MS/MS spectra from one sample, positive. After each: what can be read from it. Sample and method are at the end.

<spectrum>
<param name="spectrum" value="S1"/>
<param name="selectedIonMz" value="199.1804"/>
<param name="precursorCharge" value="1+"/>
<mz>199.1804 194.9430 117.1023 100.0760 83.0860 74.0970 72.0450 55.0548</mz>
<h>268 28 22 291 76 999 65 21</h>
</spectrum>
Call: Likely formula C11H22N2O ([M+H]+, ion C11H23N2O+). Likely class: Organic carbonic acids and derivatives. Retention time: 1.9 min.
Ranked candidates for C11H22N2O [M+H]+: 3-cyclohexyl-1,1-diethylurea, CCN(CC)C(=O)NC1CCCCC1: 0.20; other: 0.80
Peak assignments: 72.0450: C3H6NO+; 74.0970: C4H12N+; 83.0860: C6H11+; 100.0760: C5H10NO+; 199.1804: precursor

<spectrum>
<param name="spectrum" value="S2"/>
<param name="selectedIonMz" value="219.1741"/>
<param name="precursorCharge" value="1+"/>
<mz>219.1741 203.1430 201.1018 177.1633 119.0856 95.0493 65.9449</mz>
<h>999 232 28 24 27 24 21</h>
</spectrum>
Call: Ion formula C15H23O+; adduct and structure open. Retention time: 1.9 min.
Peak assignments: 95.0493: C6H7O+; 119.0856: C9H11+; 177.1633: C13H21+; 203.1430: C14H19O+; 219.1741: precursor

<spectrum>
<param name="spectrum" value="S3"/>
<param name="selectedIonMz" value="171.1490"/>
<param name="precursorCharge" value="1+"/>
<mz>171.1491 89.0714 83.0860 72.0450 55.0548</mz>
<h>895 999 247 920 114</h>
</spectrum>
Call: Likely formula C9H18N2O ([M+H]+, ion C9H19N2O+). Retention time: 2.0 min.
Ranked candidates for C9H18N2O [M+H]+: 3-Cyclohexyl-1,1-dimethylurea, CN(C)C(=O)NC1CCCCC1: 0.28; other: 0.72
Peak assignments: 55.0548: C4H7+; 72.0450: C3H6NO+; 83.0860: C6H11+; 89.0714: C3H9N2O+; 171.1491: precursor

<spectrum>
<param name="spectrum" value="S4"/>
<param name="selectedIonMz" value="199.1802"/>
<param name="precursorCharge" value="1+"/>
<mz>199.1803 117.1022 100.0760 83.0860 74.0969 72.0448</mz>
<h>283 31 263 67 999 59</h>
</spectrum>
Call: Likely formula C11H22N2O ([M+H]+, ion C11H23N2O+). Likely class: Organic carbonic acids and derivatives. Retention time: 2.0 min.
Ranked candidates for C11H22N2O [M+H]+: 3-cyclohexyl-1,1-diethylurea, CCN(CC)C(=O)NC1CCCCC1: 0.20; other: 0.80
Peak assignments: 72.0448: C3H6NO+; 74.0969: C4H12N+; 83.0860: C6H11+; 100.0760: C5H10NO+; 199.1803: precursor

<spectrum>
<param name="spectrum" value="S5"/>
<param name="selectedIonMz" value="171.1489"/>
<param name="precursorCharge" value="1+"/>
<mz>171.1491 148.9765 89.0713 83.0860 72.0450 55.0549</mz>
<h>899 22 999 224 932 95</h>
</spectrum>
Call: Likely formula C9H18N2O ([M+H]+, ion C9H19N2O+). Retention time: 2.1 min.
Ranked candidates for C9H18N2O [M+H]+: 3-Cyclohexyl-1,1-dimethylurea, CN(C)C(=O)NC1CCCCC1: 0.28; other: 0.72
Peak assignments: 55.0549: C4H7+; 72.0450: C3H6NO+; 83.0860: C6H11+; 89.0713: C3H9N2O+; 171.1491: precursor

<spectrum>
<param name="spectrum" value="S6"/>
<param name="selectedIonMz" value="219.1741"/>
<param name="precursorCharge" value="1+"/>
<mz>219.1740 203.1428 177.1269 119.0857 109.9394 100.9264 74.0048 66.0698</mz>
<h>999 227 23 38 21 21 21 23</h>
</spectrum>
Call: Ion formula C15H23O+; adduct and structure open. Retention time: 2.1 min.
Peak assignments: 119.0857: C9H11+; 177.1269: C12H17O+; 203.1428: C14H19O+; 219.1740: precursor

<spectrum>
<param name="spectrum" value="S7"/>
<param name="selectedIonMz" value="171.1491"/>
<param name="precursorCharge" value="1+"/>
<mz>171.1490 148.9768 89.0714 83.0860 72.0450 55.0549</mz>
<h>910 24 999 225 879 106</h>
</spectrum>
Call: Likely formula C9H18N2O ([M+H]+, ion C9H19N2O+). Retention time: 2.1 min.
Ranked candidates for C9H18N2O [M+H]+: 3-Cyclohexyl-1,1-dimethylurea, CN(C)C(=O)NC1CCCCC1: 0.28; other: 0.72
Peak assignments: 55.0549: C4H7+; 72.0450: C3H6NO+; 83.0860: C6H11+; 89.0714: C3H9N2O+; 171.1490: precursor

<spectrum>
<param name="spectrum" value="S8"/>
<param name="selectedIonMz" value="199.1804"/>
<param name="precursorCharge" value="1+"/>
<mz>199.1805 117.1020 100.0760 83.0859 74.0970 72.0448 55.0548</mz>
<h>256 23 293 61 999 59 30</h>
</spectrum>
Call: Likely formula C11H22N2O ([M+H]+, ion C11H23N2O+). Likely class: Organic carbonic acids and derivatives. Retention time: 2.2 min.
Ranked candidates for C11H22N2O [M+H]+: 3-cyclohexyl-1,1-diethylurea, CCN(CC)C(=O)NC1CCCCC1: 0.20; other: 0.80
Peak assignments: 72.0448: C3H6NO+; 74.0970: C4H12N+; 83.0859: C6H11+; 100.0760: C5H10NO+; 199.1805: precursor

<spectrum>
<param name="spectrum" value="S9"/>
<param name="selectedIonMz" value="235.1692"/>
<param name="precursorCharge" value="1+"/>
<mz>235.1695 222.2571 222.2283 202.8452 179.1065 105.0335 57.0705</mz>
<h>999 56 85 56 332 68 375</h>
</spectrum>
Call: Likely formula C15H22O2 ([M+H]+, ion C15H23O2+). Retention time: 2.2 min.
Ranked candidates for C15H22O2 [M+H]+: 3,5-Ditert-butyl-4-hydroxybenzaldehyde, CC(C)(C)c1cc(C=O)cc(C(C)(C)C)c1O: 0.46; 3,5-Di-tert-butylsalicylaldehyde, CC(C)(C)c1cc(C=O)c(O)c(C(C)(C)C)c1: 0.04; other: 0.50
Peak assignments: 57.0705: C4H9+; 105.0335: C7H5O+; 179.1065: C11H15O2+; 235.1695: precursor

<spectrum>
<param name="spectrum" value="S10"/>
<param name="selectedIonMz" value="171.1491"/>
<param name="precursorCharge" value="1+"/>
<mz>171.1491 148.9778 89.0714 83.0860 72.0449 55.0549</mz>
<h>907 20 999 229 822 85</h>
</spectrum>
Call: Likely formula C9H18N2O ([M+H]+, ion C9H19N2O+). Retention time: 2.2 min.
Ranked candidates for C9H18N2O [M+H]+: 3-Cyclohexyl-1,1-dimethylurea, CN(C)C(=O)NC1CCCCC1: 0.28; other: 0.72
Peak assignments: 55.0549: C4H7+; 72.0449: C3H6NO+; 83.0860: C6H11+; 89.0714: C3H9N2O+; 171.1491: precursor

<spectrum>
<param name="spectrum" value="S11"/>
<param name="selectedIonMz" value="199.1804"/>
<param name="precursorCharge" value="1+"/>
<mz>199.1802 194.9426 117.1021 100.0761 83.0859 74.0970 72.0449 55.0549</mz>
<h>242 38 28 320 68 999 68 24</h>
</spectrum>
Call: Likely formula C11H22N2O ([M+H]+, ion C11H23N2O+). Likely class: Organic carbonic acids and derivatives. Retention time: 2.2 min.
Ranked candidates for C11H22N2O [M+H]+: 3-cyclohexyl-1,1-diethylurea, CCN(CC)C(=O)NC1CCCCC1: 0.20; other: 0.80
Peak assignments: 72.0449: C3H6NO+; 74.0970: C4H12N+; 83.0859: C6H11+; 100.0761: C5H10NO+; 199.1802: precursor

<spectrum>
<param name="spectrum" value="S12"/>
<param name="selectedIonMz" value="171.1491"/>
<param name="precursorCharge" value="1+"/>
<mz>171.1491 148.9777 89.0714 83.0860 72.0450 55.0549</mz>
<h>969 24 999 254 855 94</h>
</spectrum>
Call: Likely formula C9H18N2O ([M+H]+, ion C9H19N2O+). Retention time: 2.3 min.
Ranked candidates for C9H18N2O [M+H]+: 3-Cyclohexyl-1,1-dimethylurea, CN(C)C(=O)NC1CCCCC1: 0.28; other: 0.72
Peak assignments: 55.0549: C4H7+; 72.0450: C3H6NO+; 83.0860: C6H11+; 89.0714: C3H9N2O+; 171.1491: precursor

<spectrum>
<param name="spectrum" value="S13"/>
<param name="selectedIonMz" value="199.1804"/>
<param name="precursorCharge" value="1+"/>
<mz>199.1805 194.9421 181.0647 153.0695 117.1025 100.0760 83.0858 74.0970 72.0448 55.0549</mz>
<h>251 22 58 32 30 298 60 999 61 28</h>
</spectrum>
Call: Likely formula C11H22N2O ([M+H]+, ion C11H23N2O+). Likely class: Organic carbonic acids and derivatives. Retention time: 2.3 min.
Ranked candidates for C11H22N2O [M+H]+: 3-cyclohexyl-1,1-diethylurea, CCN(CC)C(=O)NC1CCCCC1: 0.20; other: 0.80
Peak assignments: 72.0448: C3H6NO+; 74.0970: C4H12N+; 83.0858: C6H11+; 100.0760: C5H10NO+; 199.1805: precursor

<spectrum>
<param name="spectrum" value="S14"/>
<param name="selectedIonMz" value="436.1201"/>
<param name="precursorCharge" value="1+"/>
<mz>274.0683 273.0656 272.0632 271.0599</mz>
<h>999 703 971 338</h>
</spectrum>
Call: Not annotated. Retention time: 2.4 min.

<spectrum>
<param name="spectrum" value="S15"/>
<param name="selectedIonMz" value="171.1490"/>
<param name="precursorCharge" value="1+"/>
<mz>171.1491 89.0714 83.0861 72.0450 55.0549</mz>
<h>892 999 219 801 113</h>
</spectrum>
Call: Likely formula C9H18N2O ([M+H]+, ion C9H19N2O+). Retention time: 2.4 min.
Ranked candidates for C9H18N2O [M+H]+: 3-Cyclohexyl-1,1-dimethylurea, CN(C)C(=O)NC1CCCCC1: 0.28; other: 0.72
Peak assignments: 55.0549: C4H7+; 72.0450: C3H6NO+; 83.0861: C6H11+; 89.0714: C3H9N2O+; 171.1491: precursor

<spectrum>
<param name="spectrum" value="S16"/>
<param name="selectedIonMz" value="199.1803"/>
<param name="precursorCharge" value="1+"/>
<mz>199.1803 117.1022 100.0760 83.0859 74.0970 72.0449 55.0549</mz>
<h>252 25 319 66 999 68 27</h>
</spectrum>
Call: Likely formula C11H22N2O ([M+H]+, ion C11H23N2O+). Likely class: Organic carbonic acids and derivatives. Retention time: 2.4 min.
Ranked candidates for C11H22N2O [M+H]+: 3-cyclohexyl-1,1-diethylurea, CCN(CC)C(=O)NC1CCCCC1: 0.20; other: 0.80
Peak assignments: 72.0449: C3H6NO+; 74.0970: C4H12N+; 83.0859: C6H11+; 100.0760: C5H10NO+; 199.1803: precursor

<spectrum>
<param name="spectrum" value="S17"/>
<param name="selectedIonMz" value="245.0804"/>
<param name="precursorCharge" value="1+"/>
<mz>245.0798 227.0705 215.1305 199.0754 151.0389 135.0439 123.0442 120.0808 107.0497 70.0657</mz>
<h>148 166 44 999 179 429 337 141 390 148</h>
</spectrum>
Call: Ion C14H13O4+; neutral C14H12O4, RDBE 9; structure open. Retention time: 2.4 min.
Peak assignments: 107.0497: C7H7O+; 123.0442: C7H7O2+; 135.0439: C8H7O2+; 151.0389: C8H7O3+; 199.0754: C13H11O2+; 227.0705: C14H11O3+; 245.0798: precursor

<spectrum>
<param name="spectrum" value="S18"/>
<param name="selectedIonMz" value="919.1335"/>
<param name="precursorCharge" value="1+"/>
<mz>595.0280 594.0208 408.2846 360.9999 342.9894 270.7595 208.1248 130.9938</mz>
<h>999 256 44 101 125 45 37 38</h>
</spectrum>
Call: Not annotated. Retention time: 2.4 min.

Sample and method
MS platform: Q Exactive HF
Run type: medium control
Data set: Tuebingen Natural Product discover Class
MassIVE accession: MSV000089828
